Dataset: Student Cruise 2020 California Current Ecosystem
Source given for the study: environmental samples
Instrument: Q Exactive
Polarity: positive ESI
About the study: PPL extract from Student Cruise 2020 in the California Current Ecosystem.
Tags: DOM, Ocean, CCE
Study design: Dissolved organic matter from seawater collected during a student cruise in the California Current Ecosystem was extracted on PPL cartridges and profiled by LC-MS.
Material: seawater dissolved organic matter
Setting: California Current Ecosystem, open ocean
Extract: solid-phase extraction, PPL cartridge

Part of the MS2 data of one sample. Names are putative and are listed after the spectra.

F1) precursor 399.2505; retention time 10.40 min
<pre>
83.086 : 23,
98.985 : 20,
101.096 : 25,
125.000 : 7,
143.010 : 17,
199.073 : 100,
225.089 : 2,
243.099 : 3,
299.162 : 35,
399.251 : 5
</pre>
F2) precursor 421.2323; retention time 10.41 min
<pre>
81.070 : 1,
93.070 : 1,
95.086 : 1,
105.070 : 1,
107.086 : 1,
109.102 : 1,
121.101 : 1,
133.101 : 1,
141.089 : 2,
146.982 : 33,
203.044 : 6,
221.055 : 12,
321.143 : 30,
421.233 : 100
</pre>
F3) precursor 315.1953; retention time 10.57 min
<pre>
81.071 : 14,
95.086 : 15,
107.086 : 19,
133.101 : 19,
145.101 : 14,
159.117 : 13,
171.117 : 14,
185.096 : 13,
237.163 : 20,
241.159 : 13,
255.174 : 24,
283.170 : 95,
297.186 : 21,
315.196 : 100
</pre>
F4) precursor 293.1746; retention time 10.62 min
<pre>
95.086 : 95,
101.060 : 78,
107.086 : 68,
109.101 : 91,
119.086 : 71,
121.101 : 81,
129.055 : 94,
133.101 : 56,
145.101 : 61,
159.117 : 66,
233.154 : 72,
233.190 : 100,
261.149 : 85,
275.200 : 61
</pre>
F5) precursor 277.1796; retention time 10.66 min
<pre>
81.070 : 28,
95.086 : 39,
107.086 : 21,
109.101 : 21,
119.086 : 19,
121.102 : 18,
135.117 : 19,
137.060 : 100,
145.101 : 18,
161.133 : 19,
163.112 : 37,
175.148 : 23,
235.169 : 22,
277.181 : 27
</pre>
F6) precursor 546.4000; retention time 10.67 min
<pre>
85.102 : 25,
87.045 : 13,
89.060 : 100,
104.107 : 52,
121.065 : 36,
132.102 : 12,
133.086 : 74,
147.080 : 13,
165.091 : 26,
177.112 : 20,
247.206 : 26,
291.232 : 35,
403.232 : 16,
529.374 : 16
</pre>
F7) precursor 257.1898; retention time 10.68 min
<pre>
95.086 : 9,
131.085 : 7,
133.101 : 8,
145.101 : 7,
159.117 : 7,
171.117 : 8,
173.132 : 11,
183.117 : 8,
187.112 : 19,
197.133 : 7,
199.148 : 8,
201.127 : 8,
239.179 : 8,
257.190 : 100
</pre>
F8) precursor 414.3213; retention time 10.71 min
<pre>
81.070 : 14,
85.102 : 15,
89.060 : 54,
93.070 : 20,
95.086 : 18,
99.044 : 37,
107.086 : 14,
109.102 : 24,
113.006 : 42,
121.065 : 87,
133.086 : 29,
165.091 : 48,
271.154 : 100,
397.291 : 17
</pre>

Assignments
F1 (399.2505): [M+H]+ of C18H39O7P: Tri(butoxyethyl)phosphate, CCCCOCCOP(=O)(OCCOCCCC)OCCOCCCC. Confidence 0.90.
Fragment ions: 399.251: C18H40O7P+ precursor | 199.073: C6H16O5P+ | 143.010: C2H8O5P+ | 125.000: C2H6O4P+ | 101.096: C6H13O+ from *CCOCCCC | 98.985: H4O4P+ | 83.086: C6H11+
Structure candidates for C18H39O7P [M+H]+, most likely first: Tri(butoxyethyl)phosphate, CCCCOCCOP(=O)(OCCOCCCC)OCCOCCCC, p=0.90 | not listed, p=0.10
F2 (421.2323): C18H39NaO7P+; most likely C18H39O7P as [M+Na]+. No structure assigned.
Fragment ions: 421.233: C18H39NaO7P+ precursor | 221.055: C6H15NaO5P+ | 203.044: C6H13NaO4P+ | 146.982: C2H5NaO4P+ | 141.089: C6H14NaO2+ | 95.086: C7H11+
Structure candidates for C18H39O7P [M+Na]+, most likely first: Tri(butoxyethyl)phosphate, CCCCOCCOP(=O)(OCCOCCCC)OCCOCCCC, p=0.17 | not listed, p=0.83
F3 (315.1953): Composition C20H27O3+; not identified further.
Fragment ions: 315.196: C20H27O3+ precursor | 297.186: C20H25O2+ (H2O lost) | 283.170: C19H23O2+ (CH4O lost) | 241.159: C17H21O+ (C3H6O2 lost) | 185.096: C13H13O+ | 171.117: C13H15+ | 159.117: C12H15+ | 145.101: C11H13+ | 133.101: C10H13+ | 107.086: C8H11+ | 95.086: C7H11+ | 81.071: C6H9+
F4 (293.1746): Composition C17H25O4+; not identified further.
Fragment ions: 261.149: C16H21O3+ (CH4O lost) | 233.154: C15H21O2+ (C2H4O2 lost) | 159.117: C12H15+ | 145.101: C11H13+ | 133.101: C10H13+ | 129.055: C6H9O3+ | 121.101: C9H13+ | 119.086: C9H11+ | 109.101: C8H13+ | 107.086: C8H11+ | 101.060: C5H9O2+ | 95.086: C7H11+
F5 (277.1796): Composition C17H25O3+; not identified further. Confidence 1.00.
Fragment ions: 277.181: C17H25O3+ precursor | 235.169: C15H23O2+ (C2H2O lost) | 175.148: C13H19+ | 163.112: C11H15O+ | 161.133: C12H17+ | 145.101: C11H13+ | 137.060: C8H9O2+ | 135.117: C10H15+ | 121.102: C9H13+ | 119.086: C9H11+ | 109.101: C8H13+ | 107.086: C8H11+ | 95.086: C7H11+ | 81.070: C6H9+
F6 (546.4000): Composition C29H56NO8+; not identified further. Class: Benzene and substituted derivatives.
Fragment ions: 529.374: C29H53O8+ (NH3 lost) | 291.232: C19H31O2+ | 247.206: C17H27O+ | 165.091: C10H13O2+ | 147.080: C10H11O+ | 121.065: C8H9O+ | 87.045: C4H7O2+ | 85.102: C6H13+
F7 (257.1898): Composition C18H25O+; not identified further. Confidence 1.00.
Fragment ions: 257.190: C18H25O+ precursor | 239.179: C18H23+ (H2O lost) | 201.127: C14H17O+ (C4H8 lost) | 199.148: C15H19+ (C3H6O lost) | 197.133: C15H17+ (C3H8O lost) | 187.112: C13H15O+ (C5H10 lost) | 183.117: C14H15+ (C4H10O lost) | 173.132: C13H17+ (C5H8O lost) | 171.117: C13H15+ (C5H10O lost) | 159.117: C12H15+ (C6H10O lost) | 145.101: C11H13+ | 133.101: C10H13+ | 131.085: C10H11+ | 95.086: C7H11+
F8 (414.3213): C23H44NO5+; most likely C23H40O5 as [M+NH4]+. No structure assigned. Confidence 0.98.
Fragment ions: 271.154: C14H23O5+ | 165.091: C10H13O2+ | 121.065: C8H9O+ | 109.102: C8H13+ | 107.086: C8H11+ | 99.044: C5H7O2+ | 95.086: C7H11+ | 93.070: C7H9+ | 85.102: C6H13+ | 81.070: C6H9+
